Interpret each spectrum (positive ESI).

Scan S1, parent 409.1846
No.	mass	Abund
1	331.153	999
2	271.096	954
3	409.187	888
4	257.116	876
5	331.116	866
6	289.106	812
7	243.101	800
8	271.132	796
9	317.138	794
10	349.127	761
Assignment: C21H29O8+; most likely C21H28O8 as [M+H]+. No structure assigned. Confidence 0.93. Elutes at 7.4 min.
Fragment ions: 243.101 C15H15O3+ | 257.116 C16H17O3+ | 271.132 C17H19O3+ | 289.106 C16H17O5+ | 317.138 C18H21O5+ loss of C3H8O3 | 331.116 C18H19O6+ loss of C3H10O2 | 331.153 C19H23O5+ loss of C2H6O3 | 349.127 C18H21O7+ loss of C3H8O | 409.187 precursor

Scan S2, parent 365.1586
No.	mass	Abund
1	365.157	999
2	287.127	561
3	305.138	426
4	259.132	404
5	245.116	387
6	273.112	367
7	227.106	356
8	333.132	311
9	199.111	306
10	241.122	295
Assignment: C19H25O7+; most likely C19H24O7 as [M+H]+. No structure assigned. Confidence 0.86. Elutes at 7.4 min.
Fragment ions: 199.111 C14H15O+ | 227.106 C15H15O2+ | 241.122 C16H17O2+ | 245.116 C15H17O3+ | 259.132 C16H19O3+ | 273.112 C16H17O4+ loss of C3H8O3 | 287.127 C17H19O4+ loss of C2H6O3 | 305.138 C17H21O5+ loss of C2H4O2 | 333.132 C18H21O6+ loss of CH4O | 365.157 precursor

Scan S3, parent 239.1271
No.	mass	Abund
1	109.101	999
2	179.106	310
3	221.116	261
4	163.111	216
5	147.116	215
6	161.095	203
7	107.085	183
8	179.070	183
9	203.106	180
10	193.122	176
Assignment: C13H19O4+; most likely C13H18O4 as [M+H]+. No structure assigned. Confidence 0.78. Elutes at 7.5 min.
Fragment ions: 107.085 C8H11+ | 109.101 C8H13+ | 147.116 C11H15+ loss of C2H4O4 | 161.095 C11H13O+ loss of C2H6O3 | 163.111 C11H15O+ loss of C2H4O3 | 179.070 C10H11O3+ loss of C3H8O | 179.106 C11H15O2+ loss of C2H4O2 | 193.122 C12H17O2+ loss of CH2O2 | 203.106 C13H15O2+ loss of 2 H2O | 221.116 C13H17O3+ loss of H2O

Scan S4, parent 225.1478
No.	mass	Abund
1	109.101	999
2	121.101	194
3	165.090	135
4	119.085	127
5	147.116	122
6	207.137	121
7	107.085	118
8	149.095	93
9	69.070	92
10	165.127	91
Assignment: C13H21O3+; most likely C13H20O3 as [M+H]+. No structure assigned. Confidence 0.87. Elutes at 7.5 min.
Fragment ions: 69.070 C5H9+ | 107.085 C8H11+ | 109.101 C8H13+ | 119.085 C9H11+ | 121.101 C9H13+ | 147.116 C11H15+ loss of C2H6O3 | 149.095 C10H13O+ loss of C3H8O2 | 165.090 C10H13O2+ loss of C3H8O | 165.127 C11H17O+ loss of C2H4O2 | 207.137 C13H19O2+ loss of H2O

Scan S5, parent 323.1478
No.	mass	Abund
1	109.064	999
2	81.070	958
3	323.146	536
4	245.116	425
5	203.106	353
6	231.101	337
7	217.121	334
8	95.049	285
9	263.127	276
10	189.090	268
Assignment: Ion formula C17H23O6+; adduct and structure open. Confidence 1.00. Elutes at 7.5 min.
Fragment ions: 81.070 C6H9+ | 95.049 C6H7O+ | 109.064 C7H9O+ | 189.090 C12H13O2+ | 203.106 C13H15O2+ | 217.121 C14H17O2+ | 231.101 C14H15O3+ loss of C3H8O3 | 245.116 C15H17O3+ loss of C2H6O3 | 263.127 C15H19O4+ loss of C2H4O2 | 323.146 precursor

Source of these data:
Source given for the study: environmental samples
Study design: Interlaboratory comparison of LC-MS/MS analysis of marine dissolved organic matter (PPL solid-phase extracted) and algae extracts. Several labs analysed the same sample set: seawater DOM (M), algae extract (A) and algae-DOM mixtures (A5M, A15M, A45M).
Extract: PPL solid-phase extraction
Material: algae extract 45% in marine DOM
Method: laboratory 16
Dataset: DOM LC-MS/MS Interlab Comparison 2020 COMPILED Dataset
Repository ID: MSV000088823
